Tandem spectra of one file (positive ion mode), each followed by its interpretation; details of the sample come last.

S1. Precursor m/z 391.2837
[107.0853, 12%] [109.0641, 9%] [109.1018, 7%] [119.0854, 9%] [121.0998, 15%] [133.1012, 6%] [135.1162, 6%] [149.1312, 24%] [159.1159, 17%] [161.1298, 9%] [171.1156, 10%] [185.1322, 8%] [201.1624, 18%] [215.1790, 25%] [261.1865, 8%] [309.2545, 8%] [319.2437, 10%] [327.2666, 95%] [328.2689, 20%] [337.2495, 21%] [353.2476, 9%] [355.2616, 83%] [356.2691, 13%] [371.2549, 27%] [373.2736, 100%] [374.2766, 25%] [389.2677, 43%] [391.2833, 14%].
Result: Tentative: 12-Ketolithocholic acid (C24H38O4, [M+H]+), CC(CCC(=O)O)C1CCC2C3CCC4CC(O)CCC4(C)C3CC(=O)C12C, or a close isomer. Belongs to Steroids and steroid derivatives. RT 202 s.
Assigned peaks: 107.0853 C8H11+ | 109.1018 C8H13+ | 119.0854 C9H11+ | 121.0998 C9H13+ | 133.1012 C10H13+ | 135.1162 C10H15+ | 149.1312 C11H17+ | 159.1159 C12H15+ | 171.1156 C13H15+ | 185.1322 C14H17+ | 201.1624 C15H21+ | 215.1790 C16H23+ | 327.2666 C23H35O+ | 355.2616 C24H35O2+ | 356.2691 C24H36O2+• | 373.2736 C24H37O3+ | 391.2833 precursor

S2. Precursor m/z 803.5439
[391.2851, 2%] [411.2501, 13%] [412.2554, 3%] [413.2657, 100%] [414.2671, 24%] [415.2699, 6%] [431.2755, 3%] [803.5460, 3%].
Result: Composition C48H76NaO8+; not identified further. Class: Steroids and steroid derivatives. RT 208 s.

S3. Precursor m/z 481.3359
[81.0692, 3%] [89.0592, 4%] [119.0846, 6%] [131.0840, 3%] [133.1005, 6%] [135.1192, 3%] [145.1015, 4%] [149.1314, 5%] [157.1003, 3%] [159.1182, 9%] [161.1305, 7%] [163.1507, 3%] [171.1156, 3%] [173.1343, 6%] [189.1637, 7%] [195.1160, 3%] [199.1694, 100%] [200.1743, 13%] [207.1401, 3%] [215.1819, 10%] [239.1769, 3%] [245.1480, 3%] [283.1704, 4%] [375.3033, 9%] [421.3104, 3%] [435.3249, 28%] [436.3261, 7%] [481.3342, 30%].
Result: Composition C24H49O9+; not identified further. This ion alone may not settle the call. RT 223 s.
Assigned peaks: 89.0592 C4H9O2+ | 119.0846 C9H11+ | 133.1005 C10H13+ | 145.1015 C11H13+ | 149.1314 C11H17+ | 189.1637 C14H21+ | 199.1694 C12H23O2+ | 481.3342 precursor

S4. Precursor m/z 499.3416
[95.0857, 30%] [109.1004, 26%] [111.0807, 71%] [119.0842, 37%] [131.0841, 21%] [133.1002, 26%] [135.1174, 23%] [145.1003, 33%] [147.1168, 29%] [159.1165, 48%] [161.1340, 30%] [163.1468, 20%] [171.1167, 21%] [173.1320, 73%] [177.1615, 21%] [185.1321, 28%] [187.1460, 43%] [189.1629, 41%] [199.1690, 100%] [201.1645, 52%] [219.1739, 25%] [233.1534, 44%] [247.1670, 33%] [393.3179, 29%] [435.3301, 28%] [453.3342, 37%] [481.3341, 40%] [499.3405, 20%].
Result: Likely formula C31H46O5 ([M+H]+, ion C31H47O5+). Class: Prenol lipids. RT 224 s.
Assigned peaks: 95.0857 C7H11+ | 109.1004 C8H13+ | 111.0807 C7H11O+ | 119.0842 C9H11+ | 133.1002 C10H13+ | 135.1174 C10H15+ | 145.1003 C11H13+ | 147.1168 C11H15+ | 159.1165 C12H15+ | 163.1468 C12H19+ | 171.1167 C13H15+ | 173.1320 C13H17+ | 185.1321 C14H17+ | 189.1629 C14H21+ | 199.1690 C12H23O2+ | 219.1739 C15H23O+ | 233.1534 C15H21O2+ | 453.3342 C30H45O3+ | 499.3405 precursor

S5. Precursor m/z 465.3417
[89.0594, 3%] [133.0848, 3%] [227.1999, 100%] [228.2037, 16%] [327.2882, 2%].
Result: Composition C24H49O8+; not identified further. This ion alone may not settle the call. RT 263 s.
Assigned peaks: 227.1999 C14H27O2+

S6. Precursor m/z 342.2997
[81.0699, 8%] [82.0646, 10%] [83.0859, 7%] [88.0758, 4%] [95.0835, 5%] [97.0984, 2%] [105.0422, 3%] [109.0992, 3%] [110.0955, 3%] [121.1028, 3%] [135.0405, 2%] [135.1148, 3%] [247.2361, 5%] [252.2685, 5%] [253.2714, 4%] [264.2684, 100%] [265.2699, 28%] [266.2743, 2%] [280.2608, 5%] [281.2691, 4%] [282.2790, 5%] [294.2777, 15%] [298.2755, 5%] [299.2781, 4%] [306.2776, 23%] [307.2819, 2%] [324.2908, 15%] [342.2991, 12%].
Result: [M+H]+ of C20H39NO3. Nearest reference: Cer 18:1;O2/2:0; the fit is partial. (ceramide). RT 280 s.
Assigned peaks: 81.0699 C6H9+ | 82.0646 C5H8N+ | 83.0859 C6H11+ | 252.2685 C17H34N+ | 264.2684 C18H34N+ | 282.2790 C18H36NO+ | 294.2777 C19H36NO+ | 306.2776 C20H36NO+

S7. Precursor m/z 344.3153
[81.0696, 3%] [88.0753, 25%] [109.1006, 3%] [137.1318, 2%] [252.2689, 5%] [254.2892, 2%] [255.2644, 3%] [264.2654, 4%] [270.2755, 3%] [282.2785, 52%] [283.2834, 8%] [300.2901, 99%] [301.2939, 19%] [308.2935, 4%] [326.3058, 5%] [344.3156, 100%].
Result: Likely formula C20H41NO3 ([M+H]+, ion C20H42NO3+). RT 307 s.
Assigned peaks: 88.0753 C4H10NO+ | 252.2689 C17H34N+ | 282.2785 C18H36NO+ | 300.2901 C18H38NO2+ | 326.3058 C20H40NO2+ | 344.3156 precursor
Structure candidates for C20H41NO3 [M+H]+, most likely first: 4-(hydroxymethyl)-2-methyl-6-tetradecyl-1,3-oxazinan-5-ol, CCCCCCCCCCCCCCC1OC(C)NC(CO)C1O: 0.10 | not listed: 0.90

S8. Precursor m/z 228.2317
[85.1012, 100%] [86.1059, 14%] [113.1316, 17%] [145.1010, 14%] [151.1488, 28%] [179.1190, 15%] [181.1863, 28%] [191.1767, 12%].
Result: Composition C14H30NO+; not identified further. RT 312 s.
Assigned peaks: 85.1012 C6H13+ | 113.1316 C8H17+

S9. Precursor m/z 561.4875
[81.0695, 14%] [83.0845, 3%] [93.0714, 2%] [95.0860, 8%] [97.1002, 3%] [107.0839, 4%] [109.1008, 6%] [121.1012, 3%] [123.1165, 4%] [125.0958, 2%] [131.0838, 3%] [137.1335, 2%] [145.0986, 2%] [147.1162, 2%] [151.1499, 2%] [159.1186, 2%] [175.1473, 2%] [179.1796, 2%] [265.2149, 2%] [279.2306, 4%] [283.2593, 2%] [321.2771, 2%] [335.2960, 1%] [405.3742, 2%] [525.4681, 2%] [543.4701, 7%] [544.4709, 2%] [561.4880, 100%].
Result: Composition C36H65O4+; not identified further. Class: Fatty Acyls. RT 366 s.
Assigned peaks: 81.0695 C6H9+ | 83.0845 C6H11+ | 95.0860 C7H11+ | 97.1002 C7H13+ | 109.1008 C8H13+ | 121.1012 C9H13+ | 123.1165 C9H15+ | 125.0958 C8H13O+ | 147.1162 C11H15+ | 175.1473 C13H19+ | 179.1796 C13H23+ | 265.2149 C17H29O2+ | 279.2306 C18H31O2+ | 321.2771 C21H37O2+ | 561.4880 precursor

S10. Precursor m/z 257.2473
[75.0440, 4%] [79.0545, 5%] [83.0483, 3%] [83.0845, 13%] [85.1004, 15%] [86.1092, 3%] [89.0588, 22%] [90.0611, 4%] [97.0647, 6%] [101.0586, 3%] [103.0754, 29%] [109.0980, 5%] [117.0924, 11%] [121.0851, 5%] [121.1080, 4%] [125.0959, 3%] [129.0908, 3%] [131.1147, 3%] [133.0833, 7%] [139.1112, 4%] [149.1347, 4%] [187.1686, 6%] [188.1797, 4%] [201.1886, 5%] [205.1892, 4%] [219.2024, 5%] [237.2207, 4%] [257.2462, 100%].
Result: Composition C16H33O2+; not identified further. Class: Fatty Acyls. RT 386 s.
Assigned peaks: 75.0440 C3H7O2+ | 79.0545 C6H7+ | 83.0483 C5H7O+ | 83.0845 C6H11+ | 85.1004 C6H13+ | 97.0647 C6H9O+ | 101.0586 C5H9O2+ | 103.0754 C5H11O2+ | 125.0959 C8H13O+ | 129.0908 C7H13O2+ | 139.1112 C9H15O+ | 187.1686 C11H23O2+ | 257.2462 precursor
Structure candidates for C16H32O2 [M+H]+, most likely first: Methyl pentadecanoate, CCCCCCCCCCCCCCC(=O)OC: 0.25 | Ethyl myristate, CCCCCCCCCCCCCC(=O)OCC: 0.06 | not listed: 0.69

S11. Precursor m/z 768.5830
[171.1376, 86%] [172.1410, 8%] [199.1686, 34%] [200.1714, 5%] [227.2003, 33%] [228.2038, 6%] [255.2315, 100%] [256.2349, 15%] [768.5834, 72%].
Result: Likely formula C40H78O12 ([M+NH4]+, ion C40H82NO12+). RT 401 s.
Assigned peaks: 171.1376 C10H19O2+ | 199.1686 C12H23O2+ | 227.2003 C14H27O2+ | 255.2315 C16H31O2+ | 768.5834 precursor
Structure candidates for C40H78O12 [M+NH4]+, most likely first: CCCCCCCCCCCCCC(=O)OCCOCCOCCOCCOCCOCCOCCOCCOCCOC(=O)CCCCCCC (in silico): 0.22 | not listed: 0.78

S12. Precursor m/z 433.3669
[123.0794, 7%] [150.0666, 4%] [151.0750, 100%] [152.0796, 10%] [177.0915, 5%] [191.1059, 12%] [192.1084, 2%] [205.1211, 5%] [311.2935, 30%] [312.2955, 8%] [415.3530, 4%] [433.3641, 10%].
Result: Likely formula C28H48O3 ([M+H]+, ion C28H49O3+). Class: Prenol lipids. RT 404 s.
Assigned peaks: 123.0794 C8H11O+ | 151.0750 C9H11O2+ | 191.1059 C12H15O2+ | 205.1211 C13H17O2+ | 311.2935 C20H39O2+ | 433.3641 precursor
Structure candidates for C28H48O3 [M+H]+, most likely first: 13'-Hydroxy-gamma-tocopherol, Cc1c(O)cc2c(c1C)OC(C)(CCCC(C)CCCC(C)CCCC(C)CO)CC2: 0.30 | Cc1cc(O)c(C)c2c1OC(C)(CCCC(C)CCCC(C)CCCC(C)CO)CC2 (in silico): 0.04 | not listed: 0.66

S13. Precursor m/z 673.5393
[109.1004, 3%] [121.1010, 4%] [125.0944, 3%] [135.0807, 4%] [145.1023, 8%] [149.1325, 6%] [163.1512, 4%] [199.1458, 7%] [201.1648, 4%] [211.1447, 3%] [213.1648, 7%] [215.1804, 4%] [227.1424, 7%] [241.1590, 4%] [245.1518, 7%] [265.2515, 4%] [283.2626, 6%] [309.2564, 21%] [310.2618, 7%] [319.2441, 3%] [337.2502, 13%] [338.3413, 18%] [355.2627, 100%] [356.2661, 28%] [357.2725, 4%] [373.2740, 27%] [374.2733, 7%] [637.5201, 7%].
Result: Likely formula C42H72O6 ([M+H]+, ion C42H73O6+). Class: Steroids and steroid derivatives. RT 437 s.
Assigned peaks: 121.1010 C9H13+ | 149.1325 C11H17+ | 227.1424 C16H19O+ | 245.1518 C16H21O2+ | 283.2626 C18H35O2+ | 309.2564 C23H33+ | 337.2502 C24H33O+ | 355.2627 C24H35O2+ | 373.2740 C24H37O3+ | 637.5201 C42H69O4+
Structure candidates for C42H72O6 [M+H]+, most likely first: CCCCCCC(O)CCCCCCCCCCC(=O)OC1CCC2(C)C(CCC3C2CC(=O)C2(C)C(C(C)CCC(=O)O)CCC32)C1 (in silico): 0.09 | CCCCCCCCC=CCCCCCCCC(=O)OC1CCC2(C)C(C1)CC(O)C1C2CC(O)C2(C)C(C(C)CCC(=O)O)CCC12: 0.07 | not listed: 0.84

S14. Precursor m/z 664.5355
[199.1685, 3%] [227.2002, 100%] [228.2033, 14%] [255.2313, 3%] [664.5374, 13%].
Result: Likely formula C36H70O9 ([M+NH4]+, ion C36H74NO9+). RT 456 s.
Assigned peaks: 227.2002 C14H27O2+ | 664.5374 precursor
Structure candidates for C36H70O9 [M+NH4]+, most likely first: CCCCCCCCCCCC(=O)OCCOCCOCCOCCOCCOCCOC(=O)CCCCCCCCCCC: 0.30 | not listed: 0.70

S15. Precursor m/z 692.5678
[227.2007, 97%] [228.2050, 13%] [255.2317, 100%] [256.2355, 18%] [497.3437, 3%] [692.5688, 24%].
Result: Likely formula C38H74O9 ([M+NH4]+, ion C38H78NO9+). RT 486 s.
Assigned peaks: 227.2007 C14H27O2+ | 255.2317 C16H31O2+ | 692.5688 precursor
Structure candidates for C38H74O9 [M+NH4]+, most likely first: CCCCCCCCCCCCCC(=O)OCCOCCOCCOCCOCCOCCOC(=O)CCCCCCCCCCC (in silico): 0.22 | not listed: 0.78

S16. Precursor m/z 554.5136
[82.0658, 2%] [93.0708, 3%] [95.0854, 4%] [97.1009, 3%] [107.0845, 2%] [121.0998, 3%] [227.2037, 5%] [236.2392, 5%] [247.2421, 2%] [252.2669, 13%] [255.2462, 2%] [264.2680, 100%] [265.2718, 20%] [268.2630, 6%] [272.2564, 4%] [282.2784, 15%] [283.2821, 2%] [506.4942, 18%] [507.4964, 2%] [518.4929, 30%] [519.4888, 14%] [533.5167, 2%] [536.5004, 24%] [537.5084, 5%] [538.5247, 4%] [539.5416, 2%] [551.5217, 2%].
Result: Likely formula C34H67NO4 ([M+H]+, ion C34H68NO4+). Class: Organooxygen compounds. RT 501 s.
Assigned peaks: 95.0854 C7H11+ | 252.2669 C17H34N+ | 264.2680 C18H34N+ | 268.2630 C17H34NO+ | 272.2564 C16H34NO2+ | 282.2784 C18H36NO+ | 518.4929 C34H64NO2+ | 536.5004 C34H66NO3+

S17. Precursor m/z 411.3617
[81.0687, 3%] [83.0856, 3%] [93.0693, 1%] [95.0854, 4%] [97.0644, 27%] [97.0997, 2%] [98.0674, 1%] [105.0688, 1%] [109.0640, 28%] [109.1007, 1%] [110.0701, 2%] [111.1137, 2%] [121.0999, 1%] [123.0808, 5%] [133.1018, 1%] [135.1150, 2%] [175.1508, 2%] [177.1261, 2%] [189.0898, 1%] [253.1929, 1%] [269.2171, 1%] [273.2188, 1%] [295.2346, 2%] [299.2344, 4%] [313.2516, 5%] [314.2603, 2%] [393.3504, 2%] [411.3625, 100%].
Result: Likely formula C29H46O ([M+H]+, ion C29H47O+). Class: Steroids and steroid derivatives. RT 518 s.
Assigned peaks: 81.0687 C6H9+ | 83.0856 C6H11+ | 93.0693 C7H9+ | 95.0854 C7H11+ | 97.0644 C6H9O+ | 105.0688 C8H9+ | 109.0640 C7H9O+ | 109.1007 C8H13+ | 121.0999 C9H13+ | 123.0808 C8H11O+ | 177.1261 C12H17O+ | 313.2516 C22H33O+ | 393.3504 C29H45+ | 411.3625 precursor
Structure candidates for C29H46O [M+H]+, most likely first: Stigmasta-4,22-dien-3-one, CCC(C=CC(C)C1CCC2C3CCC4=CC(=O)CCC4(C)C3CCC12C)C(C)C: 0.21 | C=C(CCC(C)C1CCC2C3CCC4=CC(=O)CCC4(C)C3CCC12C)C(C)CC: 0.03 | not listed: 0.76

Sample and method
Source: Homo sapiens
Acquired on: maXis
Material: feces (swab extract)
Extract: 90% ethanol
Method: RP C18 LC-MS/MS positive, maXis qTOF
Study: AMG 500 antibiotics 09222016
Keywords: Fecal, American Gut, antibiotic
Accession: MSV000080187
